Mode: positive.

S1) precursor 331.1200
81.0705 45 C6H9+
95.0865 55 C7H11+
105.0334 102 C7H5O+
121.0284 463 C7H5O2+
122.0328 43
123.0817 49 C8H11O+
125.0975 67
137.0616 81
149.0596 823 C9H9O2+
150.0653 62
155.1085 49
165.0546 999 C9H9O3+
166.0580 126
167.0725 69
279.1991 56
297.2082 39
308.8732 47
331.1167 121 precursor
Likely formula C18H18O6 ([M+H]+, ion C18H19O6+). Likely class: Benzene and substituted derivatives. It comes off at 251 s.
Ranked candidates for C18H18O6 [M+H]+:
0.15 O=C(OCCOCCOC(=O)c1ccc(O)cc1)c1ccccc1 (in silico)
0.03 O=C(OCCOCCOC(=O)c1ccccc1O)c1ccccc1 (in silico)
0.82 something else

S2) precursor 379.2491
71.0499 175 C4H7O+
73.0653 83 C4H9O+
81.0707 204 C6H9+
85.0654 82 C5H9O+
93.0706 250 C7H9+
95.0862 248 C7H11+
99.0450 180 C5H7O2+
99.0813 171 C6H11O+
107.0861 116 C8H11+
109.0657 76 C7H9O+
121.1025 220 C9H13+
123.0818 149
123.1178 79 C9H15+
125.0611 201
125.0977 186
127.1127 89 C8H15O+
133.1030 207
145.1024 140 C11H13+
149.0974 89 C10H13O+
149.1339 135
153.0918 83 C9H13O2+
155.1073 110 C9H15O2+
165.0927 70
183.1379 319 C11H19O2+
191.1081 139 C12H15O2+
197.1189 108
209.1171 999 C12H17O3+
210.1232 73
Ion formula C22H35O5+; adduct and structure open. It comes off at 256 s.

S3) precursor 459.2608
67.0549 117 C5H7+
71.0497 144 C4H7O+
81.0706 188 C6H9+
83.0496 107 C5H7O+
93.0707 175 C7H9+
95.0863 128 C7H11+
97.1012 219 C7H13+
99.0448 148 C5H7O2+
105.0704 102 C8H9+
107.0855 322 C8H11+
109.0655 71 C7H9O+
109.1012 252 C8H13+
119.0857 95 C9H11+
123.0810 105 C8H11O+
125.0960 429 C8H13O+
127.0760 86 C7H11O2+
133.1012 499 C10H13+
151.1114 424 C10H15O+
153.0919 72 C9H13O2+
189.1126 212 C9H17O4+
227.1274 672 C12H19O4+
245.1412 149
253.1429 999 C14H21O4+
254.1507 187
271.1574 123
423.2418 94
424.2469 115
441.2487 240 C23H37O8+
Ion formula C23H39O9+; adduct and structure open. It comes off at 259 s.

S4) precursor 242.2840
55.0549 6
57.0703 159 C4H9+
59.0497 11
71.0857 202 C5H11+
72.0894 7
81.0703 7
95.0863 15
99.0811 7
130.1591 91 C8H20N+
177.9575 6
242.2838 999 precursor
Ion formula C16H36N+; adduct and structure open. Likely class: Organonitrogen compounds. It comes off at 264 s.

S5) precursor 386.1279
59.0498 47 C3H7O+
81.0706 44 C6H9+
83.0857 26 C6H11+
93.0704 19
95.0863 41 C7H11+
97.1016 18
99.0808 20 C6H11O+
106.0660 59 C7H8N+
107.0867 16
108.0454 56 C6H6NO+
119.0865 39 C9H11+
123.0812 19
125.0961 64 C8H13O+
151.1132 16
156.0115 97 C6H6NO2S+
157.0498 37 C8H5N4+
167.0719 19
189.1135 16
215.0944 19
229.1079 498 C12H13N4O+
230.1150 306
231.1235 311 C12H15N4O+
232.1302 54
245.1043 18
293.0736 36 C17H13N2OS+
311.0840 18
320.1553 51
386.1278 999 precursor
Likely formula C18H19N5O3S ([M+H]+, ion C18H20N5O3S+). It comes off at 264 s.

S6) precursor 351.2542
55.0549 214 C4H7+
67.0550 650 C5H7+
69.0705 225 C5H9+
71.0862 651 C5H11+
79.0549 407 C6H7+
81.0699 748 C6H9+
83.0861 197 C6H11+
85.0652 253 C5H9O+
91.0548 205 C7H7+
93.0707 552 C7H9+
95.0863 825 C7H11+
99.0812 703 C6H11O+
105.0705 320 C8H9+
107.0865 632 C8H11+
109.1021 207 C8H13+
111.0806 326 C7H11O+
119.0866 631 C9H11+
121.1023 440 C9H13+
123.0817 201 C8H11O+
125.0971 225 C8H13O+
133.1029 446
135.0811 187 C9H11O+
137.0978 185
147.1176 241 C11H15+
149.0973 208 C10H13O+
151.1129 203 C10H15O+
230.1417 222
351.2568 999 precursor
Ion formula C21H35O4+; adduct and structure open. It comes off at 272 s.

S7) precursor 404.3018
55.0550 57 C4H7+
67.0545 299 C5H7+
69.0705 60 C5H9+
79.0547 84 C6H7+
81.0700 205 C6H9+
83.0862 155 C6H11+
93.0707 162 C7H9+
95.0855 230 C7H11+
97.1022 106 C7H13+
99.0814 128 C6H11O+
107.0866 144 C8H11+
109.1012 633 C8H13+
111.0818 113
119.0870 131
121.1024 96 C9H13+
125.0978 169
133.1030 119
137.0975 59
149.1338 91
155.1068 208 C9H15O2+
173.1197 358
173.1312 79 C13H17+
227.1313 113
229.1431 999 C12H21O4+
230.1508 125
269.1787 180
277.2194 167
351.2597 152
Ion formula C21H42NO6+; adduct and structure open. It comes off at 272 s.

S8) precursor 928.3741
137.0598 154 C8H9O2+
145.0284 321 C9H5O2+
151.0755 41 C9H11O2+
177.0546 999 C10H9O3+
178.0580 115
201.0544 66 C12H9O3+
203.1068 34
355.1182 34
Likely formula C50H54O16 ([M+NH4]+, ion C50H58NO16+). It comes off at 274 s.

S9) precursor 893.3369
117.0335 34
137.0598 267 C8H9O2+
145.0284 376 C9H5O2+
146.0317 34
151.0749 54 C9H11O2+
163.0751 44 C10H11O2+
175.0756 47 C11H11O2+
177.0545 999 C10H9O3+
178.0578 115
189.0909 33
201.0543 76 C12H9O3+
203.1062 58 C13H15O2+
247.0600 43 C13H11O5+
Ion formula C50H53O15+; adduct and structure open. It comes off at 275 s.

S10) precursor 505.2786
59.0497 34
67.0547 34
71.0498 35
81.0705 87 C6H9+
93.0706 41 C7H9+
95.0498 40 C6H7O+
95.0861 36
97.1016 36
99.0810 32
107.0866 115 C8H11+
109.0661 76 C7H9O+
109.1023 80 C8H13+
125.0962 133 C8H13O+
127.1132 39
133.1022 35
135.0819 34
135.1179 30
143.1077 56 C8H15O2+
149.0974 43 C10H13O+
163.1134 30
189.1136 32
277.2185 59
317.1716 999 C17H26NaO4+
318.1752 232
505.2762 518 precursor
Likely formula C26H42O8 ([M+Na]+, ion C26H42NaO8+). It comes off at 285 s.

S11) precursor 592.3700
55.0546 136 C4H7+
67.0545 120 C5H7+
79.0543 95 C6H7+
81.0699 82 C6H9+
83.0855 175 C6H11+
97.1011 655 C7H13+
107.0854 202 C8H11+
125.0961 953 C8H13O+
126.0995 111
135.0805 103 C9H11O+
143.1066 133 C8H15O2+
153.0911 127 C9H13O2+
171.1016 221 C9H15O3+
189.1121 979 C9H17O4+
190.1154 115
227.1275 999 C12H19O4+
228.1311 183
245.1376 318 C12H21O5+
369.2267 343 C20H33O6+
370.2292 100
387.2375 577 C20H35O7+
388.2414 126
397.2218 155
415.2327 293 C21H35O8+
416.2351 70
539.3217 149 C29H47O9+
557.3308 115 C29H49O10+
558.3472 64
Likely formula C29H50O11 ([M+NH4]+, ion C29H54NO11+). It comes off at 285 s.

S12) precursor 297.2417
57.0706 118 C4H9+
67.0545 264 C5H7+
69.0337 776 C4H5O+
69.0701 174 C5H9+
71.0498 119 C4H7O+
71.0857 214 C5H11+
81.0699 406 C6H9+
83.0492 256 C5H7O+
83.0863 151 C6H11+
85.0291 204 C4H5O2+
93.0706 127 C7H9+
95.0854 413 C7H11+
97.1012 146 C7H13+
99.0802 188 C6H11O+
107.0854 756 C8H11+
109.1013 293 C8H13+
111.0439 234 C6H7O2+
113.0972 138 C7H13O+
121.1011 181 C9H13+
129.0546 409 C6H9O3+
133.0648 688 C9H9O+
133.1026 132
135.0804 999 C9H11O+
135.1167 176 C10H15+
147.0653 225
261.2248 148
279.2306 414 C18H31O2+
280.2386 122
Tentative composition C18H33O3+. It comes off at 287 s.

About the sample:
Organism: Homo sapiens
MS platform: Q Exactive
Preparation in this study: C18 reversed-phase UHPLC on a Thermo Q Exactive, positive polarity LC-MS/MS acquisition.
Method: C18 RP-UHPLC, positive mode, Q Exactive
Material: feces
Data set: ONR HumanStudy
Keywords: Sleep
